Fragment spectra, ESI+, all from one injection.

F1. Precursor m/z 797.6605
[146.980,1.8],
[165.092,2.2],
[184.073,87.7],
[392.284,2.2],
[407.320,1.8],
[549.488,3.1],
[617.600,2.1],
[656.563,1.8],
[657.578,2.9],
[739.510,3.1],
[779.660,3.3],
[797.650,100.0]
Likely formula C46H89N2O6P ([M+H]+, ion C46H90N2O6P+). Class: Sphingolipids. (p = 0.97). Observed at 6.9 min.
Annotated peaks: 797.650: precursor; 184.073: C5H15NO4P+

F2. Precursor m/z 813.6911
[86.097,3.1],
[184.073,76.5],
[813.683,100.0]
Likely formula C47H93N2O6P ([M+H]+, ion C47H94N2O6P+). Class: Sphingolipids. (p = 0.97). Observed at 6.9 min.
Annotated peaks: 813.683: precursor; 184.073: C5H15NO4P+; 86.097: C5H12N+

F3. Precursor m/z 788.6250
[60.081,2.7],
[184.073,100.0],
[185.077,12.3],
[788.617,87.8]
Likely formula C44H86NO8P ([M+H]+, ion C44H87NO8P+). Class: Glycerophospholipids. (p = 0.99). Observed at 7.0 min.
Annotated peaks: 788.617: precursor; 184.073: C5H15NO4P+

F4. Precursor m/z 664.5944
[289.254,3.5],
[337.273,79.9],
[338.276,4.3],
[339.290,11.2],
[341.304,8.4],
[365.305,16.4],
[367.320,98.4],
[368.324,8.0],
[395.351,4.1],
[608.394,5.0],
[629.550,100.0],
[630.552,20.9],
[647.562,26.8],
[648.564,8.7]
diacylglycerol; DG 18:2_20:1; C41H74O5; [M+NH4]+. Observed at 7.0 min.
Annotated peaks: 647.562: C41H75O5+; 629.550: C41H73O4+; 395.351: C25H47O3+; 367.320: C23H43O3+; 365.305: C23H41O3+; 341.304: C21H41O3+; 339.290: C21H39O3+; 337.273: C21H37O3+

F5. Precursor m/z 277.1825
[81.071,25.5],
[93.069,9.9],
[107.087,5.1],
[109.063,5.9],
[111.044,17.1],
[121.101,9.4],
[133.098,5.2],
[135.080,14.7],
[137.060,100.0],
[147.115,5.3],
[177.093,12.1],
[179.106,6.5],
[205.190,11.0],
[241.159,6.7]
Ion formula C17H25O3+; adduct and structure open. (p = 1.00). Observed at 7.0 min.
Annotated peaks: 241.159: C17H21O+; 179.106: C11H15O2+; 137.060: C8H9O2+; 135.080: C9H11O+; 121.101: C9H13+; 111.044: C6H7O2+; 93.069: C7H9+; 81.071: C6H9+

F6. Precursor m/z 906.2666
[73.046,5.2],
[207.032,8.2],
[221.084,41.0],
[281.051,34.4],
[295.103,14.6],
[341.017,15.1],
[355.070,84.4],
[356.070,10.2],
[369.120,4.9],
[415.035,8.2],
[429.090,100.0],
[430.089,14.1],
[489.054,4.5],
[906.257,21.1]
No annotation. Observed at 7.1 min.

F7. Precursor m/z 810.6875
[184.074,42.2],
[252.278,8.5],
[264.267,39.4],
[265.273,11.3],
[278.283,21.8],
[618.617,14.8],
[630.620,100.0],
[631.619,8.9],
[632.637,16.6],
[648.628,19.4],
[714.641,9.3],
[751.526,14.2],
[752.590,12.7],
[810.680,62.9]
HexCer 42:2;O2, C48H91NO8, [M+H]+; hexosylceramide by its class-specific fragments. Observed at 7.1 min.
Annotated peaks: 810.680: precursor; 714.641: C46H84NO4+; 648.628: C42H82NO3+; 632.637: C42H82NO2+; 631.619: C46H79+; 630.620: C42H80NO2+; 618.617: C41H80NO2+; 278.283: C19H36N+; 264.267: C18H34N+

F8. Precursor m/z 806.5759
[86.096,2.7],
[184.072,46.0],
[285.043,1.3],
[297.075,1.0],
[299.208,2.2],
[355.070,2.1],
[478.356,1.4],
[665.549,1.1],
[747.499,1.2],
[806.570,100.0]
Likely formula C46H80NO8P ([M+H]+, ion C46H81NO8P+). Class: Glycerophospholipids. (p = 0.99). Observed at 7.2 min.
Annotated peaks: 806.570: precursor; 184.072: C5H15NO4P+; 86.096: C5H12N+

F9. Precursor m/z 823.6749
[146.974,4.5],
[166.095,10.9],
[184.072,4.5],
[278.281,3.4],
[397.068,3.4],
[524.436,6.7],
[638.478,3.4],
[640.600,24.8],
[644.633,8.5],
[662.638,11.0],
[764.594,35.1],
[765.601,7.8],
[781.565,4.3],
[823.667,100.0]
No confident match or formula. Observed at 7.2 min.

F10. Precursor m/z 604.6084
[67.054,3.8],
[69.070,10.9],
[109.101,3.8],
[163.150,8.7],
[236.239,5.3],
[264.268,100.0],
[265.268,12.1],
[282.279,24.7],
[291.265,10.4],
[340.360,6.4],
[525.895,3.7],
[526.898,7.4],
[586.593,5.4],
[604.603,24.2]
Lipid: Cer 18:1;O2/22:0 (C40H79NO3, [M+H-H2O]+). Observed at 7.2 min.
Annotated peaks: 604.603: precursor; 586.593: C40H76NO+; 282.279: C18H36NO+; 264.268: C18H34N+; 69.070: C5H9+

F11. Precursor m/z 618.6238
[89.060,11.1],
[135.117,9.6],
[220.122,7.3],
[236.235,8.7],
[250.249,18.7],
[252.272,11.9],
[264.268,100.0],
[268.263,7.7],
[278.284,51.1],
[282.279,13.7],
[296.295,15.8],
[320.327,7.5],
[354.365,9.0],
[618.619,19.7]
Ion formula C41H80NO2+; adduct and structure open. Class: Sphingolipids. (p = 0.99). Observed at 7.3 min.
Annotated peaks: 618.619: precursor; 296.295: C19H38NO+; 282.279: C18H36NO+; 278.284: C19H36N+; 268.263: C17H34NO+; 264.268: C18H34N+; 135.117: C10H15+

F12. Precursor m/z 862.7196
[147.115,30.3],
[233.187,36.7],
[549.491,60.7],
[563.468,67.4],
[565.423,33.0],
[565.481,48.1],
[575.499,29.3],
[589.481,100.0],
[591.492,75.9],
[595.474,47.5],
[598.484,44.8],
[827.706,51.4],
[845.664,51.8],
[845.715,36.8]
No annotation. Observed at 7.3 min.

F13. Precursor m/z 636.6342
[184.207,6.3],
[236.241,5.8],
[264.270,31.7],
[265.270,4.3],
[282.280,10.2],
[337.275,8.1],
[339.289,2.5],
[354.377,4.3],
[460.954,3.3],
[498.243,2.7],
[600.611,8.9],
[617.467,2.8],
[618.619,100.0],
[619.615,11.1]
ceramide; Cer 18:1;O2/23:0; C41H81NO3; [M+H]+. Observed at 7.3 min.
Annotated peaks: 618.619: C41H80NO2+; 600.611: C41H78NO+; 337.275: C21H37O3+; 282.280: C18H36NO+; 264.270: C18H34N+; 184.207: C12H26N+

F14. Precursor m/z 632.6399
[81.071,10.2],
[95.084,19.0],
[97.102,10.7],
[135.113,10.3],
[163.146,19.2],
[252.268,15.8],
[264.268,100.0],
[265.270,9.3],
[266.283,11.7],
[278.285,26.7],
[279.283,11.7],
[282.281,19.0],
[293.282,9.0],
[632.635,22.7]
Ion formula C42H82NO2+; adduct and structure open. Class: Sphingolipids. (p = 1.00). Observed at 7.4 min.
Annotated peaks: 632.635: precursor; 293.282: C20H37O+; 278.285: C19H36N+; 266.283: C18H36N+; 264.268: C18H34N+; 252.268: C17H34N+; 97.102: C7H13+; 95.084: C7H11+

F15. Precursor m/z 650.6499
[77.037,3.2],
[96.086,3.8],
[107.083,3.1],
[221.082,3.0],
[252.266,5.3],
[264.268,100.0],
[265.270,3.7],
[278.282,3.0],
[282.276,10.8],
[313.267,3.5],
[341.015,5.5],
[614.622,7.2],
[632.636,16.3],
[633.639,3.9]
[M+H]+ of Cer 18:1;O2/24:0, C42H83NO3 (rule-based lipid annotation). Observed at 7.4 min.
Annotated peaks: 632.636: C42H82NO2+; 614.622: C42H80NO+; 264.268: C18H34N+

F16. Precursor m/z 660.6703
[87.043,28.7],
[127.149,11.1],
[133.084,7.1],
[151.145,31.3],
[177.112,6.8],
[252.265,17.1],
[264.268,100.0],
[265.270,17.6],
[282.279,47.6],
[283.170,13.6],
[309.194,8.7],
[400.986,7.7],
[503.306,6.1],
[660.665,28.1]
Cer 18:1;O2/26:0, C44H87NO3, [M+H-H2O]+; ceramide by its class-specific fragments. Observed at 7.6 min.
Annotated peaks: 660.665: precursor; 282.279: C18H36NO+; 264.268: C18H34N+; 127.149: C9H19+; 87.043: C4H7O2+

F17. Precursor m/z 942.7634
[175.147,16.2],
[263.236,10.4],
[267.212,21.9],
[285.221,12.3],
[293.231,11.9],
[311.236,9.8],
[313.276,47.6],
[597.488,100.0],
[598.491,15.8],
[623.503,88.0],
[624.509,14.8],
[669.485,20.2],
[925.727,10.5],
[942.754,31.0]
Ion formula C61H100NO6+; adduct and structure open. Class: Glycerolipids. (p = 0.99). Observed at 7.6 min.
Annotated peaks: 942.754: precursor; 925.727: C61H97O6+; 669.485: C45H65O4+; 623.503: C41H67O4+; 597.488: C39H65O4+; 313.276: C22H35N+•; 311.236: C22H31O+; 293.231: C15H33O5+; 285.221: C20H29O+; 267.212: C20H27+; 263.236: C18H31O+

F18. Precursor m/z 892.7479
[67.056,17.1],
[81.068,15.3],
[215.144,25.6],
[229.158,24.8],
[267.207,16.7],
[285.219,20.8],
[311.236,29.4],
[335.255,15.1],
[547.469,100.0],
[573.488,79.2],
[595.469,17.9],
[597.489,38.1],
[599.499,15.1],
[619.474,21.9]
[M+NH4]+ of TG 54:8, C57H94O6 (rule-based lipid annotation). Observed at 7.7 min.
Annotated peaks: 619.474: C41H63O4+; 599.499: C39H67O4+; 597.489: C39H65O4+; 595.469: C39H63O4+; 573.488: C37H65O4+; 547.469: C35H63O4+; 311.236: C22H31O+; 229.158: C16H21O+; 215.144: C15H19O+

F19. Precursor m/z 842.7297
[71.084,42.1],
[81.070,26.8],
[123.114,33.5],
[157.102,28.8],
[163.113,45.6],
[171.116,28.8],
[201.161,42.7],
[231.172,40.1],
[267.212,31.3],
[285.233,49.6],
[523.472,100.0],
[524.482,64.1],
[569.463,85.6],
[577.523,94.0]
Ion formula C53H96NO6+; adduct and structure open. Class: Glycerolipids. (p = 0.91). Observed at 7.7 min.
Annotated peaks: 577.523: C40H67NO+•; 524.482: C36H62NO+; 523.472: C33H63O4+; 171.116: C13H15+; 81.070: C6H9+

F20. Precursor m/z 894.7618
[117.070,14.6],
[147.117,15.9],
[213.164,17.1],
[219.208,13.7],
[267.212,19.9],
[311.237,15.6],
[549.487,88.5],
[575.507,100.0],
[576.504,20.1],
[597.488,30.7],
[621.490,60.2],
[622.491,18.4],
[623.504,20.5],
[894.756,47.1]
Ion formula C57H100NO6+; adduct and structure open. Class: Glycerolipids. (p = 0.99). Observed at 7.8 min.
Annotated peaks: 894.756: precursor; 623.504: C41H67O4+; 621.490: C41H65O4+; 597.488: C39H65O4+; 575.507: C40H65NO+•; 549.487: C35H65O4+; 311.237: C22H31O+; 267.212: C20H27+; 213.164: C16H21+; 147.117: C11H15+; 117.070: C9H9+

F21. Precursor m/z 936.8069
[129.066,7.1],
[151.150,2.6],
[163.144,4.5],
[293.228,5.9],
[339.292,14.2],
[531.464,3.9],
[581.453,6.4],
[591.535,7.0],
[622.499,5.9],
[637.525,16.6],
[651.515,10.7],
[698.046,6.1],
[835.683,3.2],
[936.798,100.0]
Ion formula C60H106NO6+; adduct and structure open. Class: Glycerolipids. (p = 1.00). Observed at 7.9 min.
Annotated peaks: 936.798: precursor; 835.683: C54H91O6+; 637.525: C38H71NO6+•; 622.499: C41H66O4+•; 591.535: C38H71O4+; 581.453: C38H61O4+; 339.292: C24H37N+•

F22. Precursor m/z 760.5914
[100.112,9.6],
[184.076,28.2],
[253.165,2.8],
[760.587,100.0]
Likely formula C42H82NO8P ([M+H]+, ion C42H83NO8P+). Class: Glycerophospholipids. (p = 0.96). Observed at 7.9 min.
Annotated peaks: 760.587: precursor; 184.076: C12H10NO+; 100.112: C6H14N+

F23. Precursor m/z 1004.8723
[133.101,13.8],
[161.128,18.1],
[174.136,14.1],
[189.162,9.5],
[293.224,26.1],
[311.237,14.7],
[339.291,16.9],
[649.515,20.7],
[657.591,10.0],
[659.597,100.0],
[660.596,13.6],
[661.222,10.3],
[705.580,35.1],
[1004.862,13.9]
Level 3: TG 62:8 | C65H110O6 | [M+NH4]+. Observed at 8.1 min.
Annotated peaks: 1004.862: precursor; 705.580: C47H77O4+; 660.596: C42H78NO4+; 659.597: C43H79O4+; 649.515: C43H69O4+; 311.237: C22H31O+; 133.101: C10H13+

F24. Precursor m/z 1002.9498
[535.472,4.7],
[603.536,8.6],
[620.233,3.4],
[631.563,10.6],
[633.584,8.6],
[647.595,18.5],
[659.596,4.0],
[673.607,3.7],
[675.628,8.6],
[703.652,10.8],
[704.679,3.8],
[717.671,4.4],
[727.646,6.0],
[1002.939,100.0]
[M+NH4]+ of TG 61:2, C64H120O6 (rule-based lipid annotation). Observed at 8.4 min.
Annotated peaks: 1002.939: precursor; 717.671: C47H89O4+; 675.628: C44H83O4+; 659.596: C43H79O4+; 647.595: C42H79O4+; 633.584: C41H77O4+; 631.563: C41H75O4+; 603.536: C39H71O4+

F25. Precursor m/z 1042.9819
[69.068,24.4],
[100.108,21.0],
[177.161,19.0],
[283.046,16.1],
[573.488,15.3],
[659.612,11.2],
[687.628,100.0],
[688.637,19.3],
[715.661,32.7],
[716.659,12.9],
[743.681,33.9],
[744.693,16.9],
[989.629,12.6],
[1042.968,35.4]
Ion formula C67H128NO6+; adduct and structure open. Class: Glycerolipids. (p = 0.99). Observed at 8.5 min.
Annotated peaks: 1042.968: precursor; 744.693: C49H92O4+•; 743.681: C48H89NO4+•; 716.659: C46H86NO4+; 715.661: C47H87O4+; 688.637: C45H84O4+•; 687.628: C45H83O4+

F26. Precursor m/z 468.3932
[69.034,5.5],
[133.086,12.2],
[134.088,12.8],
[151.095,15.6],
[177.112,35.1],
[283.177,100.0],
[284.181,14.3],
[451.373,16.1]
Likely formula C24H50O7 ([M+NH4]+, ion C24H54NO7+). Class: Organooxygen compounds. (p = 0.92). Observed at 8.6 min.
Annotated peaks: 283.177: C12H27O7+; 151.095: C6H15O4+; 69.034: C4H5O+
Structure candidates for C24H50O7 [M+NH4]+, most likely first: Hexaethylene glycol monododecyl ether, CCCCCCCCCCCCOCCOCCOCCOCCOCCOCCO 18%; CCCCCCCCCCC(C)OCCOCCOCCOCCOCCOCCO (in silico) 8%; not listed 74%

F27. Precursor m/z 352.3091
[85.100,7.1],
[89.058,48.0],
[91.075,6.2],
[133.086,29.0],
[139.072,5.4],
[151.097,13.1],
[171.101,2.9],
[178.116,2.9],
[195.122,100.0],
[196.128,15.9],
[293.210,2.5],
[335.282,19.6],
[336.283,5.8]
Likely formula C18H38O5 ([M+NH4]+, ion C18H42NO5+). Class: Organooxygen compounds. (p = 0.94). Observed at 8.8 min.
Annotated peaks: 195.122: C8H19O5+; 151.097: C6H15O4+; 91.075: C4H11O2+; 85.100: C6H13+
Structure candidates for C18H38O5 [M+NH4]+, most likely first: 2-[2-[2-(2-decoxyethoxy)ethoxy]ethoxy]ethanol, CCCCCCCCCCOCCOCCOCCOCCO 19%; 2-[2-[2-[2-(8-methylnonoxy)ethoxy]ethoxy]ethoxy]ethanol, CC(C)CCCCCCCOCCOCCOCCOCCO 5%; not listed 76%

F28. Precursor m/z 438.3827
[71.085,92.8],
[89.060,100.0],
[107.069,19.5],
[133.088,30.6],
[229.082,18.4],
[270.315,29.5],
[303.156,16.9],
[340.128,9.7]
Ion formula C23H52NO6+; adduct and structure open. Class: Organooxygen compounds. (p = 0.99). Observed at 8.8 min.
Annotated peaks: 270.315: C18H40N+; 107.069: C4H11O3+; 71.085: C5H11+

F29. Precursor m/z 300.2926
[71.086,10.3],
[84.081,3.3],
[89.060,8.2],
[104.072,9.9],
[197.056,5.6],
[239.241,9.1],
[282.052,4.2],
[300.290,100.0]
Ion formula C18H38NO2+; adduct and structure open. (p = 0.96). Observed at 9.2 min.
Annotated peaks: 300.290: precursor; 104.072: C4H10NO2+; 84.081: C5H10N+; 71.086: C5H11+
Structure candidates, most likely first: laurcetium, CCCCCCCCCCCC[N+](C)(C)CC(=O)OCC as [M]+ 26%; tetradecyl 4-aminobutanoate, CCCCCCCCCCCCCCOC(=O)CCCN as [M+H]+ 5%; carboxymethyl-dimethyl-tetradecylazanium, CCCCCCCCCCCCCC[N+](C)(C)CC(=O)O as [M]+ 3%; not listed 66%

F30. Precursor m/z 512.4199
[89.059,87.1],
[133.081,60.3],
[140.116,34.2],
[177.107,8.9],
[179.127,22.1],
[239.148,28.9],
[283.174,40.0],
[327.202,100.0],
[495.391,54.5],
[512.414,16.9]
Likely formula C26H54O8 ([M+NH4]+, ion C26H58NO8+). Class: Organooxygen compounds. (p = 0.94). Observed at 9.3 min.
Annotated peaks: 512.414: precursor; 495.391: C26H55O8+; 327.202: C14H31O8+; 283.174: C12H27O7+; 239.148: C10H23O6+; 179.127: C8H19O4+; 89.059: C4H9O2+
Structure candidates for C26H54O8 [M+NH4]+, most likely first: Dodecylheptaglycol, CCCCCCCCCCCCOCCOCCOCCOCCOCCOCCOCCO 14%; CCCCCCCCCCC(C)OCCOCCOCCOCCOCCOCCOCCO (in silico) 7%; CCCCCCCC(CCCC)OCCOCCOCCOCCOCCOCCOCCO 6%; not listed 73%

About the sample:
Acquired on: 6560 Q-TOF LC/MS
Study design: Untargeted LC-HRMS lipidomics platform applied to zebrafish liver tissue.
Run type: pooled QC
Title: Lipidomics of zebrafish liver tissues
